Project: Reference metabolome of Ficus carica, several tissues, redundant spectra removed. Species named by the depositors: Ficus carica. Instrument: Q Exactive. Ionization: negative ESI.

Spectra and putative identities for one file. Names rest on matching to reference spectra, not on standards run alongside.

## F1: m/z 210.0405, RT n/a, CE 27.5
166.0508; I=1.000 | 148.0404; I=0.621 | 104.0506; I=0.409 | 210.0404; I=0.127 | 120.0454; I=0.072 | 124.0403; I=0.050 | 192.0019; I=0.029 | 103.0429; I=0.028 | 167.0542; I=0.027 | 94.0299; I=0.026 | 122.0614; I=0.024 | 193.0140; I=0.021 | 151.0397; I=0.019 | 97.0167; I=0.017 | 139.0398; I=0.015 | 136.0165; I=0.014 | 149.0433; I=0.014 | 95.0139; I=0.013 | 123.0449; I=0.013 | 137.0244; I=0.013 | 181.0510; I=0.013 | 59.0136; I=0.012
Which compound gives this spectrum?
Fragment formulas: 166.0508 C8H8NO3-, 148.0404 C8H6NO2-, 120.0454 C7H6NO-, 104.0506 C7H6N-. C9H8NO5-; most likely C9H9NO5 as [M-H]-. No structure assigned. (p = 0.96).
Candidates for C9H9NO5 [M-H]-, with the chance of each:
  Betalamic acid, O=CC=C1C=C(C(=O)O)NC(C(=O)O)C1 (7%)
  O=C(O)C(=O)C=CC1=CNC(C(=O)O)C1 (6%)
  O=CC(C(=O)O)=C1C=CNC(C(=O)O)C1 (5%)
  other (82%)

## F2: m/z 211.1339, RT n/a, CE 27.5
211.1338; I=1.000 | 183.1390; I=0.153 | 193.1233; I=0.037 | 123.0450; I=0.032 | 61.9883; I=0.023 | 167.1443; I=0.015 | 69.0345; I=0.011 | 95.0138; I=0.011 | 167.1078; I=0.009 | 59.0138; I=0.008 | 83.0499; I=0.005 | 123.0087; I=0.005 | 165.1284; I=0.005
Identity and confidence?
Peaks explained: 193.1233 C12H17O2-, 183.1390 C11H19O2-, 167.1443 C11H19O-, 123.0450 C7H7O2-, 95.0138 C5H3O2-, 69.0345 C4H5O-. Ion formula C12H19O3-; adduct and structure open. Likely class: Fatty Acyls. (p = 1.00)

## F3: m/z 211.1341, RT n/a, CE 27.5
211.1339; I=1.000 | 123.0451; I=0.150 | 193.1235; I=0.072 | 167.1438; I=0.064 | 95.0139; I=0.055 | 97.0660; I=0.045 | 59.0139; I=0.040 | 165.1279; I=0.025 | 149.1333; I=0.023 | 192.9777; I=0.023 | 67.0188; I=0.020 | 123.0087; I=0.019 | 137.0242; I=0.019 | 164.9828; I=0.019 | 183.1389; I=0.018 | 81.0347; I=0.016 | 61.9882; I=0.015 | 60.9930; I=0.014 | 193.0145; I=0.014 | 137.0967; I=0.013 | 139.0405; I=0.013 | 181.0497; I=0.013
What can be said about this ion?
Fragments: 193.1235 C12H17O2-, 123.0451 C7H7O2-. Ion formula C12H19O3-; adduct and structure open. (p = 1.00)

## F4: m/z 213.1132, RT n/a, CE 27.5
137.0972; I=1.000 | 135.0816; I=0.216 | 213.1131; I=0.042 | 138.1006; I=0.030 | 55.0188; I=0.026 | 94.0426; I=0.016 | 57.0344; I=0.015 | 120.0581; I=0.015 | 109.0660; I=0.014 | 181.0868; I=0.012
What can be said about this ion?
Fragments: 137.0972 C9H13O-, 135.0816 C9H11O-. Ion formula C11H17O4-; adduct and structure open. (p = 1.00)

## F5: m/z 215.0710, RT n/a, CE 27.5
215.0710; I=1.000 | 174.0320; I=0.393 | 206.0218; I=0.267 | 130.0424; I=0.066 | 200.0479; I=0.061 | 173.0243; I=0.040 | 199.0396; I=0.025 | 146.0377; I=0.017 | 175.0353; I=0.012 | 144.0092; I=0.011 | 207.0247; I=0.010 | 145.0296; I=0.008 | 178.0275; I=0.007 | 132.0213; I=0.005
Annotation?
Ion formula C13H11O3-; adduct and structure open. (p = 0.91).
Candidates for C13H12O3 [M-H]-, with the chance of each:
  6-but-2-enyl-7-hydroxychromen-2-one, CC=CCc1cc2ccc(=O)oc2cc1O (8%)
  7-hydroxy-8-(2-methylprop-2-enyl)chromen-2-one, C=C(C)Cc1c(O)ccc2ccc(=O)oc12 (6%)
  other (86%)

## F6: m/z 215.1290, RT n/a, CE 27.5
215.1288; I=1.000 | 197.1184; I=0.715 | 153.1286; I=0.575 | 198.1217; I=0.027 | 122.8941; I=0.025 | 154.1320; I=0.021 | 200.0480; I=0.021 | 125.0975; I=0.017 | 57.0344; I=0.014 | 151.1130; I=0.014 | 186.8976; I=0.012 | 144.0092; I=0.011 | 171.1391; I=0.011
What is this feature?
Assigned ions: 197.1184 C11H17O3-, 153.1286 C10H17O-, 125.0975 C8H13O-, 57.0344 C3H5O-. [M-H]-, C11H20O4, O=C(O)CCCCCCCCCC(=O)O, Undecanedioic acid [level 2]. Class: Lipids and lipid-like molecules / Fatty Acyls.

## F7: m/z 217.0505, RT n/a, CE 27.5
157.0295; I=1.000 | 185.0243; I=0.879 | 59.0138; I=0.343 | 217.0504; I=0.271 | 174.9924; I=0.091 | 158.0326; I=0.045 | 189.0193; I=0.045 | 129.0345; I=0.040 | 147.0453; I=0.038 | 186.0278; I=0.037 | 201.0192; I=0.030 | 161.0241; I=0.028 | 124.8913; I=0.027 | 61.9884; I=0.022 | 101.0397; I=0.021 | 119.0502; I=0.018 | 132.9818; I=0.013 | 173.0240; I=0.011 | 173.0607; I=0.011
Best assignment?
Assigned ions: 129.0345 C9H5O-, 59.0138 C2H3O2-. Ion formula C12H9O4-; adduct and structure open. (p = 1.00)

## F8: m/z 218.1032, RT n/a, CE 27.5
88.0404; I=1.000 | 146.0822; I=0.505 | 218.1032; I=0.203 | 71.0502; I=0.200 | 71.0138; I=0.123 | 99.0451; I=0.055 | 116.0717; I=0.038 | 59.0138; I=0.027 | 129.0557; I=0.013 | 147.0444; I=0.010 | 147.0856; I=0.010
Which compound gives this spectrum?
Fragments: 146.0822 C6H12NO3-, 88.0404 C3H6NO2-, 71.0502 C4H7O-, 71.0138 C3H3O2-. Neutral formula C9H17NO5 ([M-H]-); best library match pantothenic acid, SMILES CC(C)(CO)C(O)C(=O)NCCC(=O)O. Class: Organic oxygen compounds > Organooxygen compounds.

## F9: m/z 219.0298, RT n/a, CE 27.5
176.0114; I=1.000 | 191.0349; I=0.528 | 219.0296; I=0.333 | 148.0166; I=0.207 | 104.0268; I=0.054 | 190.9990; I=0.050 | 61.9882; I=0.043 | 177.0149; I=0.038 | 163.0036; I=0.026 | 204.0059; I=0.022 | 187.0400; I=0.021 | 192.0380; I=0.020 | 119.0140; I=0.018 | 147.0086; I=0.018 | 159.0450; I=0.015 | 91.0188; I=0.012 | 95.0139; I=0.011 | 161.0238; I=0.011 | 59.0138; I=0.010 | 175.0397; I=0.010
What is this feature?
C11H7O5-; most likely C11H8O5 as [M-H]-. No structure assigned. (p = 1.00).
Candidates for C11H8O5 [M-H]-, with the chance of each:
  COc1cc2ccc(=O)oc2c2c1OCO2 (16%)
  3,5-dihydroxy-2-methoxynaphthalene-1,4-dione, COC1=C(O)C(=O)c2c(O)cccc2C1=O (10%)
  7-hydroxy-5-methoxy-2-oxochromene-8-carbaldehyde, COc1cc(O)c(C=O)c2oc(=O)ccc12 (10%)
  COc1cc2c3oc(=O)c(cc3c1)OCO2 (5%)
  other (59%)

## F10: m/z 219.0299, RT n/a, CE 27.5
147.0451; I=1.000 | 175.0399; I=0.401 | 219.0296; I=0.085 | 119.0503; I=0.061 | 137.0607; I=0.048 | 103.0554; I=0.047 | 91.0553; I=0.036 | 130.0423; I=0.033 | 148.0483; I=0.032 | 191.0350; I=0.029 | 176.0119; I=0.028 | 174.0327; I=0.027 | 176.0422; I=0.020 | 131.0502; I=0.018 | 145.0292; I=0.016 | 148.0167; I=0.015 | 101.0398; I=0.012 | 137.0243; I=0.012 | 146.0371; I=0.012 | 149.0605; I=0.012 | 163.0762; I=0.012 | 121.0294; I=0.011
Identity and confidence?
Main product ions: 191.0350 C10H7O4-, 175.0399 C10H7O3-, 147.0451 C9H7O2-, 145.0292 C9H5O2-, 119.0503 C8H7O-, 103.0554 C8H7-. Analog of Purpurogallin-4-carboxylic acid (O=C(O)c1cc(=O)c(O)c2c(O)c(O)c(O)cc2c1); mass difference -43.9898, -CO2. Ion C11H7O5-, neutral C11H8O5. Most simply a carboxyl group missing, position undetermined. The scaffold is a hypothesis.

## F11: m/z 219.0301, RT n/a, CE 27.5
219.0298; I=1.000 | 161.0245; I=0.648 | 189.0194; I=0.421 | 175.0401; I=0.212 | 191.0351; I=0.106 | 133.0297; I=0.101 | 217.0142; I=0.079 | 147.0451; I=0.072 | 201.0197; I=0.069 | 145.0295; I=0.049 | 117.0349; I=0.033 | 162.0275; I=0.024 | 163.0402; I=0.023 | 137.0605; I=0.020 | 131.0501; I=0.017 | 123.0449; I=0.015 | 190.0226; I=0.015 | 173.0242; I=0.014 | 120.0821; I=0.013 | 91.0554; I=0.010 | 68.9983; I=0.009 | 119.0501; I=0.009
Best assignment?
Fragment formulas: 191.0351 C10H7O4-, 175.0401 C10H7O3-, 161.0245 C9H5O3-, 147.0451 C9H7O2-, 145.0295 C9H5O2-, 133.0297 C8H5O2-. C11H7O5-; most likely C11H8O5 as [M-H]-. No structure assigned. (p = 1.00)

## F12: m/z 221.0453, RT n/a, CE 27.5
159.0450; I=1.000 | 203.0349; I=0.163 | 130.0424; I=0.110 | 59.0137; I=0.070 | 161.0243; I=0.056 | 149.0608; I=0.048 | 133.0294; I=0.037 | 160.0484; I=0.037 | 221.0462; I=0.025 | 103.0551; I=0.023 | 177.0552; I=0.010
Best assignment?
Fragment formulas: 203.0349 C11H7O4-, 159.0450 C10H7O2-. C11H9O5-; most likely C11H10O5 as [M-H]-. No structure assigned. Likely class: Benzofurans. (p = 0.99).
Candidates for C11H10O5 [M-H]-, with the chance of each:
  O=C(O)CC(O)c1cc2ccoc2cc1O (in silico) (21%)
  3-(3,3-dihydroxy-2H-1-benzofuran-4-yl)prop-2-enoic acid, O=C(O)C=Cc1cccc2c1C(O)(O)CO2 (5%)
  other (74%)
